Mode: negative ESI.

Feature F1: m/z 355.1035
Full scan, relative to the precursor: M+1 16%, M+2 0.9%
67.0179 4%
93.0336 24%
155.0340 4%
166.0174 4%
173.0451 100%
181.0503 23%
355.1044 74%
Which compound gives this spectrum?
Composition C16H19O9-; not identified further. Class: Organooxygen compounds. RT 5.7 min.
Peak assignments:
  173.0451 C7H9O5-
  181.0503 C9H9O4-
  355.1044 C16H19O9- precursor

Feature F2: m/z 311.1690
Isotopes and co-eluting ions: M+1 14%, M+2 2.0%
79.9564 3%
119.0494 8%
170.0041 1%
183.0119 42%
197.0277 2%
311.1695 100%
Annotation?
Putatively C11-LAS (C17H28O3S, [M-H]-): CCCCCCC(CCCC)c1ccc(S(=O)(=O)O)cc1 Branching and double-bond position are not determined by this spectrum. Compound class: Benzenoids / Benzene and substituted derivatives. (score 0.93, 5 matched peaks). RT 2.7 min.
Peak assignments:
  119.0494 C8H7O-
  183.0119 C8H7O3S-
  197.0277 C9H9O3S-
  311.1695 C17H27O3S- precursor

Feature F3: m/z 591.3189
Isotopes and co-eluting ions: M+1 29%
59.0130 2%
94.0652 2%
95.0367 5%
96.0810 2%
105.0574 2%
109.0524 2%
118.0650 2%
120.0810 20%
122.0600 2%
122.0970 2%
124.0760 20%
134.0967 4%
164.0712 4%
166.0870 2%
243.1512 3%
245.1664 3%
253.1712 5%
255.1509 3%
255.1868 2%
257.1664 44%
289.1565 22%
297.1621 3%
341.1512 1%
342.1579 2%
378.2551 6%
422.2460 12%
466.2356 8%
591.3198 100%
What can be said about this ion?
Ion C33H43N4O6-, likely [M-H]- of C33H44N4O6; structure open. Class: Tetrapyrroles and derivatives. RT 3.4 min.
Peak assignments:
  109.0524 C4H5N4-
  134.0967 C9H12N-
  164.0712 C9H10NO2-
  243.1512 C15H19N2O-
  245.1664 C15H21N2O-
  253.1712 C17H21N2-
  255.1509 C16H19N2O-
  257.1664 C16H21N2O-
  289.1565 C16H21N2O3-
  297.1621 C18H21N2O2-
  378.2551 C24H32N3O-
  422.2460 C25H32N3O3-
  466.2356 C26H32N3O5-
  591.3198 C33H43N4O6- precursor
Possible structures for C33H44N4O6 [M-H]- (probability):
  Urobilinogen, CCC1=C(C)C(Cc2[nH]c(Cc3[nH]c(CC4NC(=O)C(C)=C4CC)c(C)c3CCC(=O)O)c(CCC(=O)O)c2C)NC1=O, p=43%
  CCC1=C(C)C(Cc2[nH]c(Cc3[nH]c(CC4NC(=O)C(CC)=C4C)c(C)c3CCC(=O)O)c(CCC(=O)O)c2C)NC1=O, p=6%
  something else, p=51%

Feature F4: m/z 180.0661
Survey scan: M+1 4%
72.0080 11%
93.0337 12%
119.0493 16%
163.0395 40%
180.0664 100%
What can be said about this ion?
Neutral formula C9H11NO3 ([M-H]-); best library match Tyrosine, SMILES NC(Cc1ccc(O)cc1)C(=O)O. (Organic acids and derivatives > Carboxylic acids and derivatives). RT 9.4 min.
Peak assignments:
  163.0395 C9H7O3- loss of NH3
  180.0664 C9H10NO3- precursor

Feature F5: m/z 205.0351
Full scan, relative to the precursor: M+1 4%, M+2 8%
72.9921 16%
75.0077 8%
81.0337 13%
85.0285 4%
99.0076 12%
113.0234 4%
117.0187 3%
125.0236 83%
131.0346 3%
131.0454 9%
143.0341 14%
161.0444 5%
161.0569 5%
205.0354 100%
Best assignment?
Composition C7H9O7-; not identified further. This ion alone may not settle the call. RT 9.5 min.
Peak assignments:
  81.0337 C5H5O-
  125.0236 C6H5O3- loss of CH4O4
  143.0341 C6H7O4- loss of CH2O3
  205.0354 C7H9O7- precursor

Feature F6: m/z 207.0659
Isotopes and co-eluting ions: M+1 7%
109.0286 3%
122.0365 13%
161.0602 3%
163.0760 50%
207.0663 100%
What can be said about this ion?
Composition C11H11O4-; not identified further. RT 3.5 min.
Peak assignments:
  122.0365 C7H6O2-•
  161.0602 C10H9O2- loss of CH2O2
  163.0760 C10H11O2- loss of CO2
  207.0663 C11H11O4- precursor

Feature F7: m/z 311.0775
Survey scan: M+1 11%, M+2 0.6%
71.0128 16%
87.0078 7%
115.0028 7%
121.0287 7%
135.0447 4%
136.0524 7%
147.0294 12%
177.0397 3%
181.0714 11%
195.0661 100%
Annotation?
Ion C14H15O8-, likely [M-H]- of C14H16O8; structure open. RT 9.0 min.
Peak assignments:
  115.0028 C4H3O4-
  121.0287 C7H5O2-
  147.0294 C5H7O5-
  195.0661 C10H11O4-

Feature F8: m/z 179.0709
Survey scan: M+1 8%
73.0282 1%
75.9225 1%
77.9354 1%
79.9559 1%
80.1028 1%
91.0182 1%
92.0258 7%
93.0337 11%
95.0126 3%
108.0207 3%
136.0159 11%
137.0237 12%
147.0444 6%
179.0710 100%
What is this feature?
Formula C10H12O3 ([M-H]-), rings plus double bonds: 5. No structure assigned. RT 3.1 min.
Peak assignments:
  136.0159 C7H4O3-•
  137.0237 C7H5O3- loss of C3H6
  147.0444 C9H7O2- loss of CH4O
  179.0710 C10H11O3- precursor

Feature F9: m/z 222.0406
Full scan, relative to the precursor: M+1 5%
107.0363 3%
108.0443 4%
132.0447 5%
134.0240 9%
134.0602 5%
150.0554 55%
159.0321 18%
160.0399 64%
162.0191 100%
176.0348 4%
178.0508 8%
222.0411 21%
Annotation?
Composition C10H8NO5-; not identified further. RT 9.0 min.
Peak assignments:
  132.0447 C8H6NO- loss of C2H2O4
  134.0240 C7H4NO2- loss of C3H4O3
  150.0554 C8H8NO2- loss of C2O3
  159.0321 C9H5NO2-•
  160.0399 C9H6NO2- loss of CH2O3
  178.0508 C9H8NO3- loss of CO2
  222.0411 C10H8NO5- precursor

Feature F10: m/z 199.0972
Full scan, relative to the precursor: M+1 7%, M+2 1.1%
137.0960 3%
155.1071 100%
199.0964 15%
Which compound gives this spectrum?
Ion C10H15O4-, likely [M-H]- of C10H16O4; structure open. RT 8.1 min.
Peak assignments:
  155.1071 C9H15O2- loss of CO2
  199.0964 C10H15O4- precursor
Possible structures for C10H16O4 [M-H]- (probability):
  2,7-dimethyloct-4-enedioic acid, CC(CC=CCC(C)C(=O)O)C(=O)O, p=11%
  2,6R-Dimethyl-2E-octen-1,8-dioic acid, CC(=CCCC(C)CC(=O)O)C(=O)O, p=7%
  something else, p=82%

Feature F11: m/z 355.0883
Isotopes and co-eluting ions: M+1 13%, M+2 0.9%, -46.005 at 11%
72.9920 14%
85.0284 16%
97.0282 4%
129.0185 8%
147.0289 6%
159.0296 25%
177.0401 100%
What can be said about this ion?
Composition C12H19O12-; not identified further. RT 9.7 min.
Peak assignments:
  159.0296 C6H7O5-
  177.0401 C6H9O6-

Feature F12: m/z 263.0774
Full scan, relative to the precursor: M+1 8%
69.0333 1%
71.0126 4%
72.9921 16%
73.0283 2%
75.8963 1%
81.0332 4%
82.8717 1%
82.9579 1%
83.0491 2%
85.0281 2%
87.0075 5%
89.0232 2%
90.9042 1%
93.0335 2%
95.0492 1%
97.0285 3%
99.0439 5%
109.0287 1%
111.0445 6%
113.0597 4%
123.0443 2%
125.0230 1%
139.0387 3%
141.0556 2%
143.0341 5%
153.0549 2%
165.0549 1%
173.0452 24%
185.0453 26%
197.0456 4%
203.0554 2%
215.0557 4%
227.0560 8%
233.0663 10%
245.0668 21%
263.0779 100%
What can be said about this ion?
Composition C10H15O8-; not identified further. RT 9.0 min.
Peak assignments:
  109.0287 C6H5O2-
  111.0445 C6H7O2-
  141.0556 C7H9O3-
  153.0549 C8H9O3-
  173.0452 C7H9O5- loss of C3H6O3
  185.0453 C8H9O5- loss of C2H6O3
  197.0456 C9H9O5- loss of CH6O3
  203.0554 C8H11O6- loss of C2H4O2
  215.0557 C9H11O6- loss of CH4O2
  227.0560 C10H11O6- loss of 2 H2O
  233.0663 C9H13O7- loss of CH2O
  245.0668 C10H13O7- loss of H2O
  263.0779 C10H15O8- precursor
Possible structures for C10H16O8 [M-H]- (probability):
  C=C(CC1(O)OC(CO)C(O)C(O)C1O)C(=O)O, p=10%
  O=C(O)C1C=CC(O)C(C(O)C(O)C(O)CO)O1, p=6%
  CC1C(O)CC(O)(C(=O)O)OC1C(O)C(=O)CO, p=3%
  something else, p=81%

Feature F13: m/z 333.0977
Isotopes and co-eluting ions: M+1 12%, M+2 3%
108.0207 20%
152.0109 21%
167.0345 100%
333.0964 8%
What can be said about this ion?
Ion C17H17O7-, likely [M-H]- of C17H18O7; structure open. RT 5.5 min.
Peak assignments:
  152.0109 C7H4O4-•
  167.0345 C8H7O4-
  333.0964 C17H17O7- precursor

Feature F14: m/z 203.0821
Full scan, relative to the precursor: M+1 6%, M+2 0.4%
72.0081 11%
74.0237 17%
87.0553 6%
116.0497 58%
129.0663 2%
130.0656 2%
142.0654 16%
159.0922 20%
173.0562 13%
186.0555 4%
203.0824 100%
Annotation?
[M-H]-, C11H12N2O2, NC(Cc1c[nH]c2ccccc12)C(=O)O, Tryptophan [level 2]. (Indoles and derivatives). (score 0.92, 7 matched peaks). RT 8.2 min.
Peak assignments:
  130.0656 C9H8N- from *Cc1c[nH]c2ccccc12
  142.0654 C10H8N- loss of CH3NO2
  159.0922 C10H11N2- loss of CO2
  186.0555 C11H8NO2- loss of NH3
  203.0824 C11H11N2O2- precursor

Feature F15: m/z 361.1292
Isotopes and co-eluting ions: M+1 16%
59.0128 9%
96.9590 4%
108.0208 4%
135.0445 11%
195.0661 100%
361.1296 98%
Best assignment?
Ion C19H21O7-, likely [M-H]- of C19H22O7; structure open. RT 3.7 min.
Peak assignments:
  135.0445 C8H7O2-
  195.0661 C10H11O4-
  361.1296 C19H21O7- precursor

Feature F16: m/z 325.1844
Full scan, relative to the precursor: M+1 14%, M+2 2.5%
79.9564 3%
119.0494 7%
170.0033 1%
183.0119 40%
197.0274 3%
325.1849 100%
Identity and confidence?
Ion C18H29O3S-, likely [M-H]- of C18H30O3S; structure open. Class: Benzene and substituted derivatives. RT 2.7 min.
Peak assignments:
  119.0494 C8H7O-
  183.0119 C8H7O3S-
  197.0274 C9H9O3S-
  325.1849 C18H29O3S- precursor
Possible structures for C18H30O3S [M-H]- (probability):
  4-dodecan-3-ylbenzenesulfonic acid, CCCCCCCCCC(CC)c1ccc(S(=O)(=O)O)cc1, p=22%
  4-dodecan-4-ylbenzenesulfonic acid, CCCCCCCCC(CCC)c1ccc(S(=O)(=O)O)cc1, p=7%
  something else, p=71%

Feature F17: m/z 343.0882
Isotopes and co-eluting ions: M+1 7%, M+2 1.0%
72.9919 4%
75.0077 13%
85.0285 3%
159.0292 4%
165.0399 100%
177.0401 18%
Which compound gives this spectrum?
Ion C11H19O12-, likely [M-H]- of C11H20O12; structure open. RT 9.8 min.
Peak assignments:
  159.0292 C6H7O5-
  165.0399 C5H9O6-
  177.0401 C6H9O6-
Possible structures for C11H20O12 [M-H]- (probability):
  O=C(OC(=O)C(O)C(O)C(O)C(O)CO)C(O)C(O)C(O)CO (in silico), p=4%
  O=C(OC(C(=O)O)C(O)C(O)CO)C(O)C(O)C(O)C(O)CO (in silico), p=4%
  O=C(OC(C(=O)O)C(O)C(O)C(O)CO)C(O)C(O)C(O)CO (in silico), p=3%
  something else, p=89%

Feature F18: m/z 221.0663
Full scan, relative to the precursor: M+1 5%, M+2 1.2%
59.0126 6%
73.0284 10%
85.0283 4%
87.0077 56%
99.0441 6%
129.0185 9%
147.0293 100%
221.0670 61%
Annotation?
Composition C8H13O7-; not identified further. RT 6.4 min.
Peak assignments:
  147.0293 C5H7O5- loss of C3H6O2
  221.0670 C8H13O7- precursor

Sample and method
Organism: Homo sapiens
Mass spectrometer: Thermo Q Exactive HF hybrid Orbitrap
Clinical group: peanut allergic
Material: feces
Time: infancy
Sample metadata: allergic infant: Allergic infant; chromatography: HILIC; SeQuant ZIC-pHILIC (150 x 2.1 mm,5um)
Study: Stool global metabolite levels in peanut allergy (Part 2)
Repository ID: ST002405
